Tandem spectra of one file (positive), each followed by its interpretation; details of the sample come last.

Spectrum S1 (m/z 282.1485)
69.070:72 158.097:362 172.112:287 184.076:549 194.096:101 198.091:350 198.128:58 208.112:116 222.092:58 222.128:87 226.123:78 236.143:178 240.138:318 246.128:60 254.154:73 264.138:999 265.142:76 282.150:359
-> Level 4: C18H20NO2+. Elutes at 200 s.
Fragment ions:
  282.150 C18H20NO2+ precursor
  264.138 C18H18NO+
  254.154 C17H20NO+
  246.128 C18H16N+
  240.138 C16H18NO+
  236.143 C17H18N+
  226.123 C15H16NO+
  222.128 C16H16N+
  222.092 C15H12NO+
  208.112 C15H14N+
  198.128 C14H16N+
  198.091 C13H12NO+
  194.096 C14H12N+
  184.076 C12H10NO+
  172.112 C12H14N+
  158.097 C11H12N+
  69.070 C5H9+

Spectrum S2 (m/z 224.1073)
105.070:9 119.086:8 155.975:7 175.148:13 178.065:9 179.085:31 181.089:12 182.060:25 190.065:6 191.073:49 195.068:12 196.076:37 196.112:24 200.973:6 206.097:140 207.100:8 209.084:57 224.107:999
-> Likely formula C15H13NO ([M+H]+, ion C15H14NO+). Estimated probability 0.97. Elutes at 187 s.
Candidates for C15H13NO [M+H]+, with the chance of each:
  10-methyl-6,10-dihydrocyclohepta[c]isoquinolin-5-one, CC1C=CC=c2[nH]c(=O)c3ccccc3c2=C1 (0.06)
  CCc1ccc2[nH]c(=O)c3ccccc3c2c1 (in silico) (0.05)
  none of these (0.89)
Fragment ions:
  224.107 C15H14NO+ precursor
  209.084 C14H11NO+•
  206.097 C15H12N+
  196.112 C14H14N+
  196.076 C13H10NO+
  191.073 C14H9N+•
  190.065 C14H8N+
  182.060 C12H8NO+
  179.085 C14H11+
  178.065 C13H8N+
  119.086 C9H11+
  105.070 C8H9+

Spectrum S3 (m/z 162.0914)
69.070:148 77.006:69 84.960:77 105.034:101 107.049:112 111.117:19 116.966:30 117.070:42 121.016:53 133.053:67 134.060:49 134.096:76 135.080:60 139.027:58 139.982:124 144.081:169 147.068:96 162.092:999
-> The ion is C10H12NO+. Estimated probability 1.00. Elutes at 186 s.
Fragment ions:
  162.092 C10H12NO+ precursor
  147.068 C9H9NO+•
  144.081 C10H10N+
  135.080 C9H11O+
  134.096 C9H12N+
  134.060 C8H8NO+
  133.053 C8H7NO+•
  117.070 C9H9+
  107.049 C7H7O+
  105.034 C7H5O+
  69.070 C5H9+

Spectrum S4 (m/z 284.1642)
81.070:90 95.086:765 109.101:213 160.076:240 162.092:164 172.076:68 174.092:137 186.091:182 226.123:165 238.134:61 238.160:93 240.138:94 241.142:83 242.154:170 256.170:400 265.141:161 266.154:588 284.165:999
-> The ion is C18H22NO2+. Estimated probability 1.00. Elutes at 190 s.
Fragment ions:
  284.165 C18H22NO2+ precursor
  266.154 C18H20NO+
  256.170 C17H22NO+
  242.154 C16H20NO+
  240.138 C16H18NO+
  238.160 C17H20N+
  226.123 C15H16NO+
  186.091 C12H12NO+
  174.092 C11H12NO+
  172.076 C11H10NO+
  162.092 C10H12NO+
  160.076 C10H10NO+
  109.101 C8H13+
  95.086 C7H11+
  81.070 C6H9+

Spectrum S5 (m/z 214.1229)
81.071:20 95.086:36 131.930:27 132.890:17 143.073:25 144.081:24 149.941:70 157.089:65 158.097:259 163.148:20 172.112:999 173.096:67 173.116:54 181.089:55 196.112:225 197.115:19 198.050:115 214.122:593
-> The ion is C14H16NO+. Estimated probability 1.00. Elutes at 177 s.
Fragment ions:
  214.122 C14H16NO+ precursor
  196.112 C14H14N+
  173.096 C12H13O+
  172.112 C12H14N+
  158.097 C11H12N+

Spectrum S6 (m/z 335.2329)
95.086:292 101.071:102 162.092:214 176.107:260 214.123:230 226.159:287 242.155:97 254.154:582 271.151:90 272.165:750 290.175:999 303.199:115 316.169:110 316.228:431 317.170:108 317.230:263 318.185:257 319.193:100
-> The ion is C19H31N2O3+. Estimated probability 0.95. Elutes at 172 s.
Fragment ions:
  290.175 C17H24NO3+
  272.165 C17H22NO2+
  254.154 C17H20NO+
  242.155 C16H20NO+
  226.159 C16H20N+
  176.107 C11H14NO+
  162.092 C10H12NO+
  101.071 C4H9N2O+
  95.086 C7H11+

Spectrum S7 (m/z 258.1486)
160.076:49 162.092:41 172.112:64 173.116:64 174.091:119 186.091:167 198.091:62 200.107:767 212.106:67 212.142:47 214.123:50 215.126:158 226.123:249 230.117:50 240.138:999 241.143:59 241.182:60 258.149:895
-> The ion is C16H20NO2+. Estimated probability 0.99. Elutes at 167 s.
Fragment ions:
  258.149 C16H20NO2+ precursor
  240.138 C16H18NO+
  230.117 C14H16NO2+
  226.123 C15H16NO+
  214.123 C14H16NO+
  212.106 C14H14NO+
  200.107 C13H14NO+
  198.091 C13H12NO+
  186.091 C12H12NO+
  174.091 C11H12NO+
  172.112 C12H14N+
  162.092 C10H12NO+
  160.076 C10H10NO+

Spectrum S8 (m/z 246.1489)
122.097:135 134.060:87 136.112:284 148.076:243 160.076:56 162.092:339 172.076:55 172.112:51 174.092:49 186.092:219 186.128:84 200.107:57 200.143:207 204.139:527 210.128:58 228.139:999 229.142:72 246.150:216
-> The ion is C15H20NO2+. Estimated probability 1.00. Elutes at 174 s.
Fragment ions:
  246.150 C15H20NO2+ precursor
  228.139 C15H18NO+
  210.128 C15H16N+
  204.139 C13H18NO+
  200.143 C14H18N+
  200.107 C13H14NO+
  186.128 C13H16N+
  186.092 C12H12NO+
  174.092 C11H12NO+
  172.112 C12H14N+
  172.076 C11H10NO+
  162.092 C10H12NO+
  160.076 C10H10NO+
  148.076 C9H10NO+
  136.112 C9H14N+
  134.060 C8H8NO+
  122.097 C8H12N+

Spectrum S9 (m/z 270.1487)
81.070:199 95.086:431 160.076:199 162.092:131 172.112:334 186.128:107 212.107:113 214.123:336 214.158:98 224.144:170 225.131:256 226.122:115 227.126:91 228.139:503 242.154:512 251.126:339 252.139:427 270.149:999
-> The ion is C17H20NO2+. Estimated probability 0.97. Elutes at 181 s.
Fragment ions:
  270.149 C17H20NO2+ precursor
  252.139 C17H18NO+
  242.154 C16H20NO+
  228.139 C15H18NO+
  226.122 C15H16NO+
  224.144 C16H18N+
  214.123 C14H16NO+
  212.107 C14H14NO+
  186.128 C13H16N+
  172.112 C12H14N+
  162.092 C10H12NO+
  160.076 C10H10NO+
  95.086 C7H11+
  81.070 C6H9+

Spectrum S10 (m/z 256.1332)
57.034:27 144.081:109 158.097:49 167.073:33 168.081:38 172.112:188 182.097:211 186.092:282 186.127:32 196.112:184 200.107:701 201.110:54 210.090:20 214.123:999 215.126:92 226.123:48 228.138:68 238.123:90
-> Likely formula C16H17NO2 ([M+H]+, ion C16H18NO2+). Estimated probability 0.84. Elutes at 185 s.
Fragment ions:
  238.123 C16H16NO+
  228.138 C15H18NO+
  226.123 C15H16NO+
  214.123 C14H16NO+
  200.107 C13H14NO+
  196.112 C14H14N+
  186.092 C12H12NO+
  182.097 C13H12N+
  172.112 C12H14N+
  158.097 C11H12N+
  144.081 C10H10N+

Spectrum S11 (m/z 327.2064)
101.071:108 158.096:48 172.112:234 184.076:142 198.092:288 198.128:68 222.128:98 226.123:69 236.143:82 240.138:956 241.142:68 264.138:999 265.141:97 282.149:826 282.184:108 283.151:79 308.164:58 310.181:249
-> Likely formula C20H23NO2 ([M+NH4]+, ion C20H27N2O2+). Estimated probability 0.86. Elutes at 197 s.
Fragment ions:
  310.181 C20H24NO2+
  282.149 C18H20NO2+
  264.138 C18H18NO+
  240.138 C16H18NO+
  236.143 C17H18N+
  226.123 C15H16NO+
  222.128 C16H16N+
  198.128 C14H16N+
  198.092 C13H12NO+
  184.076 C12H10NO+
  172.112 C12H14N+
  158.096 C11H12N+
  101.071 C4H9N2O+

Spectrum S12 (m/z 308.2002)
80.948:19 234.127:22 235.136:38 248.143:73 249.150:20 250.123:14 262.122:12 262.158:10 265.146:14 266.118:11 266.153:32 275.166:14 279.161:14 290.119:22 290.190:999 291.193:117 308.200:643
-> The ion is C21H26NO+. Estimated probability 0.99. Elutes at 189 s.
Fragment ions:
  308.200 C21H26NO+ precursor
  290.190 C21H24N+
  248.143 C18H18N+

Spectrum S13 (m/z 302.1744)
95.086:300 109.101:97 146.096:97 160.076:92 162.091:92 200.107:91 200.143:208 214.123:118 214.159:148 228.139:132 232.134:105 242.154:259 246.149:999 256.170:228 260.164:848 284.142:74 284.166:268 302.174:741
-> Likely formula C18H23NO3 ([M+H]+, ion C18H24NO3+). Estimated probability 0.83. Elutes at 192 s.
Fragment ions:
  302.174 C18H24NO3+ precursor
  284.166 C18H22NO2+
  260.164 C16H22NO2+
  256.170 C17H22NO+
  246.149 C15H20NO2+
  242.154 C16H20NO+
  232.134 C14H18NO2+
  228.139 C15H18NO+
  214.159 C15H20N+
  214.123 C14H16NO+
  200.143 C14H18N+
  200.107 C13H14NO+
  162.091 C10H12NO+
  160.076 C10H10NO+
  146.096 C10H12N+
  109.101 C8H13+
  95.086 C7H11+

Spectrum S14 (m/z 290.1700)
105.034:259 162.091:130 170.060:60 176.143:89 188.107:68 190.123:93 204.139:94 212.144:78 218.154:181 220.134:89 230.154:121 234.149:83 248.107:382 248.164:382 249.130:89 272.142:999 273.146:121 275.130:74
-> No confident match or formula. Elutes at 191 s.

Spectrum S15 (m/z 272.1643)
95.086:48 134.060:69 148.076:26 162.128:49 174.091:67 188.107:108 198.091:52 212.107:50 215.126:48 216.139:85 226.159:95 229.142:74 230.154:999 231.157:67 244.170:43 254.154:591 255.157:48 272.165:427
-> The ion is C17H22NO2+. Estimated probability 1.00. Elutes at 192 s.
Fragment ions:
  272.165 C17H22NO2+ precursor
  254.154 C17H20NO+
  244.170 C16H22NO+
  230.154 C15H20NO+
  226.159 C16H20N+
  216.139 C14H18NO+
  212.107 C14H14NO+
  198.091 C13H12NO+
  188.107 C12H14NO+
  174.091 C11H12NO+
  162.128 C11H16N+
  134.060 C8H8NO+
  95.086 C7H11+

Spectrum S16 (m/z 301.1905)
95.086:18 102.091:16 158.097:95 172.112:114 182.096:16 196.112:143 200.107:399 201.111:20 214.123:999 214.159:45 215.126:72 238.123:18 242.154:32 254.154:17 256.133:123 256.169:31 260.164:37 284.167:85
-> Ion formula probably C18H25N2O2+. Estimated probability 0.83. Elutes at 176 s.
Fragment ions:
  256.133 C16H18NO2+
  214.159 C15H20N+
  214.123 C14H16NO+
  200.107 C13H14NO+
  196.112 C14H14N+
  172.112 C12H14N+
  158.097 C11H12N+

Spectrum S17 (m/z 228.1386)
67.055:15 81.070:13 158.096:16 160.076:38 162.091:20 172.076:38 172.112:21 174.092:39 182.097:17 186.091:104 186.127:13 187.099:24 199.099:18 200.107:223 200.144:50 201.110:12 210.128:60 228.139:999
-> The ion is C15H18NO+. Estimated probability 0.99. Elutes at 178 s.
Fragment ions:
  228.139 C15H18NO+ precursor
  210.128 C15H16N+
  200.144 C14H18N+
  200.107 C13H14NO+
  187.099 C12H13NO+•
  186.127 C13H16N+
  186.091 C12H12NO+
  182.097 C13H12N+
  174.092 C11H12NO+
  172.112 C12H14N+
  172.076 C11H10NO+
  162.091 C10H12NO+
  160.076 C10H10NO+
  158.096 C11H12N+
  81.070 C6H9+
  67.055 C5H7+

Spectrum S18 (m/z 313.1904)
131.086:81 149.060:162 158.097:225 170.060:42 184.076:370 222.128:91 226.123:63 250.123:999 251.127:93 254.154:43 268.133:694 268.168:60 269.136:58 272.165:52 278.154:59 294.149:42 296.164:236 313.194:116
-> Level 4: C19H25N2O2+. Elutes at 183 s.
Fragment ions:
  313.194 C19H25N2O2+ precursor
  296.164 C19H22NO2+
  278.154 C19H20NO+
  272.165 C17H22NO2+
  268.133 C17H18NO2+
  254.154 C17H20NO+
  250.123 C17H16NO+
  226.123 C15H16NO+
  222.128 C16H16N+
  184.076 C12H10NO+
  170.060 C11H8NO+
  158.097 C11H12N+
  149.060 C9H9O2+
  131.086 C10H11+

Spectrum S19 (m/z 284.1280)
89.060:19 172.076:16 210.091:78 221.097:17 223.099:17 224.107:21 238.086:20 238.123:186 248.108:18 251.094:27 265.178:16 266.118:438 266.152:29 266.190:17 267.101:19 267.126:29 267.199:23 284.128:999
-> The ion is C17H18NO3+. Estimated probability 1.00. Elutes at 169 s.
Fragment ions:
  284.128 C17H18NO3+ precursor
  267.101 C17H15O3+
  266.118 C17H16NO2+
  248.108 C17H14NO+
  238.123 C16H16NO+
  238.086 C15H12NO2+
  224.107 C15H14NO+
  210.091 C14H12NO+

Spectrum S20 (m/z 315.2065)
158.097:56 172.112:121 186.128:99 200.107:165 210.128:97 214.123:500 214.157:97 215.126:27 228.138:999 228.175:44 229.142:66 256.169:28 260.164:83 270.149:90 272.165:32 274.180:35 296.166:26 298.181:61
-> The ion is C19H27N2O2+. Estimated probability 0.96. Elutes at 193 s.
Fragment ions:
  298.181 C19H24NO2+
  270.149 C17H20NO2+
  260.164 C16H22NO2+
  228.175 C16H22N+
  228.138 C15H18NO+
  214.123 C14H16NO+
  210.128 C15H16N+
  200.107 C13H14NO+
  186.128 C13H16N+
  172.112 C12H14N+
  158.097 C11H12N+

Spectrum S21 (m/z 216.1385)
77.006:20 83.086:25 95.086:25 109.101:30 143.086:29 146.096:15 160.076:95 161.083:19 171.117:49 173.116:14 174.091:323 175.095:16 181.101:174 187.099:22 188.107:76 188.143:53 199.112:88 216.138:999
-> The ion is C14H18NO+. Estimated probability 0.98. Elutes at 195 s.
Fragment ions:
  216.138 C14H18NO+ precursor
  199.112 C14H15O+
  188.143 C13H18N+
  188.107 C12H14NO+
  181.101 C14H13+
  174.091 C11H12NO+
  171.117 C13H15+
  160.076 C10H10NO+
  146.096 C10H12N+
  143.086 C11H11+
  109.101 C8H13+
  95.086 C7H11+
  83.086 C6H11+

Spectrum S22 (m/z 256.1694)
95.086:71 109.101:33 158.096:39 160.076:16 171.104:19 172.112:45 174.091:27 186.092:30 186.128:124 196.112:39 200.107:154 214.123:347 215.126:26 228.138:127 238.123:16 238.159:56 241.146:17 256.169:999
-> The ion is C17H22NO+. Estimated probability 0.99. Elutes at 192 s.
Fragment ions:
  256.169 C17H22NO+ precursor
  238.159 C17H20N+
  228.138 C15H18NO+
  214.123 C14H16NO+
  200.107 C13H14NO+
  196.112 C14H14N+
  186.128 C13H16N+
  186.092 C12H12NO+
  174.091 C11H12NO+
  172.112 C12H14N+
  160.076 C10H10NO+
  158.096 C11H12N+
  109.101 C8H13+
  95.086 C7H11+

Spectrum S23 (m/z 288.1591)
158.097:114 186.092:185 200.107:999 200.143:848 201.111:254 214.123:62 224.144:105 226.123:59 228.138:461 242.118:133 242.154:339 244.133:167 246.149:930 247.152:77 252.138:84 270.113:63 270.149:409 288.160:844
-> Likely formula C17H21NO3 ([M+H]+, ion C17H22NO3+). Estimated probability 0.95. Elutes at 166 s.
Fragment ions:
  288.160 C17H22NO3+ precursor
  270.149 C17H20NO2+
  252.138 C17H18NO+
  246.149 C15H20NO2+
  244.133 C15H18NO2+
  242.154 C16H20NO+
  242.118 C15H16NO2+
  228.138 C15H18NO+
  226.123 C15H16NO+
  224.144 C16H18N+
  214.123 C14H16NO+
  200.143 C14H18N+
  200.107 C13H14NO+
  186.092 C12H12NO+
  158.097 C11H12N+

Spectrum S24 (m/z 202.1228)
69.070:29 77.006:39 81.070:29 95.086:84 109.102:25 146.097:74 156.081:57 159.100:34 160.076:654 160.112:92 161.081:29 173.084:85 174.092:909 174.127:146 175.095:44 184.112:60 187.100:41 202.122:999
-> The ion is C13H16NO+. Estimated probability 0.99. Elutes at 177 s.
Fragment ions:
  202.122 C13H16NO+ precursor
  184.112 C13H14N+
  174.127 C12H16N+
  174.092 C11H12NO+
  160.112 C11H14N+
  160.076 C10H10NO+
  156.081 C11H10N+
  146.097 C10H12N+
  95.086 C7H11+

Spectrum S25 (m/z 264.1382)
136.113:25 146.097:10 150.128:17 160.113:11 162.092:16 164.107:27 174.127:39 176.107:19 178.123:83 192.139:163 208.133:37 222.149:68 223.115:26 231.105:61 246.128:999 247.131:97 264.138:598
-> Likely formula C18H17NO ([M+H]+, ion C18H18NO+). Estimated probability 0.74. Elutes at 174 s.
Fragment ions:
  264.138 C18H18NO+ precursor
  246.128 C18H16N+

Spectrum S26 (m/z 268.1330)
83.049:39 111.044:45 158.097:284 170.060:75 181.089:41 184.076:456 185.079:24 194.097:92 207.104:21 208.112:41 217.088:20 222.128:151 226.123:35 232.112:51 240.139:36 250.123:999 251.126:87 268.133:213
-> Formula only (level 4): ion C17H18NO2+; adduct uncertain. Elutes at 182 s.
Fragment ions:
  268.133 C17H18NO2+ precursor
  250.123 C17H16NO+
  232.112 C17H14N+
  222.128 C16H16N+
  208.112 C15H14N+
  194.097 C14H12N+
  184.076 C12H10NO+
  170.060 C11H8NO+
  158.097 C11H12N+
  111.044 C6H7O2+

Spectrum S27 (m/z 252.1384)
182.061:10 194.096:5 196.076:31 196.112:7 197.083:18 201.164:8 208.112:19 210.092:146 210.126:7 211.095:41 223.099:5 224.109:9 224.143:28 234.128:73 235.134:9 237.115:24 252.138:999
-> The ion is C17H18NO+. Estimated probability 0.97. Elutes at 198 s.
Fragment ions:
  252.138 C17H18NO+ precursor
  237.115 C16H15NO+•
  234.128 C17H16N+
  224.143 C16H18N+
  210.092 C14H12NO+
  208.112 C15H14N+
  197.083 C13H11NO+•
  196.112 C14H14N+
  196.076 C13H10NO+
  182.061 C12H8NO+

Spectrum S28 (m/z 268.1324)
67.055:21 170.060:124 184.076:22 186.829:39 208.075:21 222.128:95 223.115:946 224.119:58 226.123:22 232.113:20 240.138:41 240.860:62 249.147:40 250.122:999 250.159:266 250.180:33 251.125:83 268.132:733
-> Unknown. Elutes at 170 s.

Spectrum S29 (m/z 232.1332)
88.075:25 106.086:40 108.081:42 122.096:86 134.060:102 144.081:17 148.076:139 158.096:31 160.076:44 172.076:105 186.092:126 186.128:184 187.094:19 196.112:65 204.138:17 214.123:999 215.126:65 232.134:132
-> The ion is C14H18NO2+. Estimated probability 1.00. Elutes at 165 s.
Fragment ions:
  232.134 C14H18NO2+ precursor
  214.123 C14H16NO+
  196.112 C14H14N+
  186.128 C13H16N+
  186.092 C12H12NO+
  172.076 C11H10NO+
  160.076 C10H10NO+
  148.076 C9H10NO+
  134.060 C8H8NO+
  122.096 C8H12N+
  108.081 C7H10N+

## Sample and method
Source given for the study: environmental samples
Instrument: Q Exactive
Preparation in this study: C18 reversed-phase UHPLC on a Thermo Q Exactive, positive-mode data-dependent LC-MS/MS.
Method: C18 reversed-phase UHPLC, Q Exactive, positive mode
Dataset: EMP 500 Metabolomics
Keywords: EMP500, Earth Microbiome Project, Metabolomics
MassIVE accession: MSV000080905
